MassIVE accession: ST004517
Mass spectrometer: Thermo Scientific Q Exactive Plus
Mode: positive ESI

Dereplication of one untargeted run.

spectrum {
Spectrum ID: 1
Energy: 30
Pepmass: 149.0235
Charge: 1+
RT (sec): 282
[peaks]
moz 65.0394 | height 7 | id C5H5+ (loss of C3O3)
moz 73.0542 | height 5
moz 103.0547 | height 6
moz 116.9661 | height 6
moz 121.0283 | height 19 | id C7H5O2+ (loss of CO)
moz 131.0494 | height 6
moz 149.0235 | height 100 | id precursor
}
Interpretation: The ion is C8H5O3+. May be an in-source fragment.

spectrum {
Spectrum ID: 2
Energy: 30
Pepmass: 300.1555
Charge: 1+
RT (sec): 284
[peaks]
moz 70.0656 | height 8 | id C4H8N+
moz 86.0968 | height 3
moz 87.0443 | height 3
moz 89.0597 | height 100 | id C4H9O2+
moz 133.0858 | height 55
moz 149.0715 | height 3
moz 177.0658 | height 11
moz 177.1122 | height 17 | id C8H17O4+
moz 195.1237 | height 3
moz 237.0877 | height 5 | id C11H13N2O4+ (loss of C2H9NO)
moz 239.1491 | height 4
moz 283.1751 | height 75
moz 284.1789 | height 4
}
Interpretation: The ion is C13H22N3O5+. Another ion of the same compound would help confirm this.

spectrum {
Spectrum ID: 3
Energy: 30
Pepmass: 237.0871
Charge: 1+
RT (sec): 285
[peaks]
moz 149.0710 | height 100 | id C8H9N2O+ (loss of C3H4O3)
moz 150.0791 | height 8
moz 163.0866 | height 12 | id C9H11N2O+ (loss of C2H2O3)
moz 176.0579 | height 3
moz 177.0658 | height 63 | id C9H9N2O2+ (loss of C2H4O2)
moz 178.0718 | height 3
moz 191.0816 | height 8 | id C10H11N2O2+ (loss of CH2O2)
}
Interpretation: C11H13N2O4+; most likely C11H12N2O4 as [M+H]+. No structure assigned.
Possible structures for C11H12N2O4 [M+H]+ (probability): COc1ccc2c(c1)NC(CC(=O)O)C(=O)N2, p=13%; COc1cccc2c1NC(CC(=O)O)C(=O)N2, p=8%; COc1cccc2c1NC(=O)C(CC(=O)O)N2, p=7%; 2-(6-methoxy-3-oxo-2,4-dihydroquinoxalin-1-yl)acetic acid, COc1ccc2c(c1)NC(=O)CN2CC(=O)O, p=5%; 2-(5-methoxy-3-oxo-2,4-dihydroquinoxalin-1-yl)acetic acid, COc1cccc2c1NC(=O)CN2CC(=O)O, p=4%; something else, p=63%

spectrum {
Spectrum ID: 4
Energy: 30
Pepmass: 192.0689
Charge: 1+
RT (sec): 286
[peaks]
moz 56.0501 | height 30 | id C3H6N+
moz 61.0113 | height 19 | id C2H5S+
moz 70.0723 | height 10
moz 87.0443 | height 13
moz 97.1034 | height 5
moz 98.0600 | height 51 | id C5H8NO+ (loss of C2H6O2S)
moz 104.0527 | height 100 | id C4H10NS+ (loss of C3H4O3)
moz 122.0234 | height 5
moz 133.0318 | height 31 | id C5H9O2S+ (loss of C2H5NO)
moz 144.0656 | height 82 | id C6H10NO3+ (loss of CH4S)
moz 146.0633 | height 22 | id C6H12NOS+ (loss of CH2O2)
moz 146.0971 | height 6
moz 147.0551 | height 5
moz 150.0582 | height 52 | id C5H12NO2S+ (loss of C2H2O)
}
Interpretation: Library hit: N-acetyl-dl-methionine; C7H13NO3S; [M+H]+; CSCCC(NC(C)=O)C(=O)O. Could also be CCCC(=O)NC(CS)C(=O)O. Belongs to Organic acids and derivatives / Carboxylic acids and derivatives.

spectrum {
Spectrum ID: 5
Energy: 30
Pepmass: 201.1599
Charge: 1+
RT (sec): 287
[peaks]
moz 72.0448 | height 7 | id C3H6NO+
moz 86.0966 | height 78 | id C5H12N+
moz 101.0602 | height 9
moz 111.0442 | height 9
moz 128.1069 | height 61 | id C7H14NO+ (loss of C3H7NO)
moz 129.0543 | height 7
moz 131.9743 | height 11
moz 142.1228 | height 24 | id C8H16NO+ (loss of C2H5NO)
moz 145.1335 | height 100 | id C7H17N2O+ (loss of C3H4O)
moz 149.9851 | height 6
moz 159.1490 | height 29 | id C8H19N2O+ (loss of C2H2O)
moz 177.9561 | height 5
moz 177.9786 | height 6
moz 201.1597 | height 39 | id precursor
}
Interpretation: [M+H]+ of C10H20N2O2; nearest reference O=C(CC)NCCCCCNC(C)=O, or a close isomer.
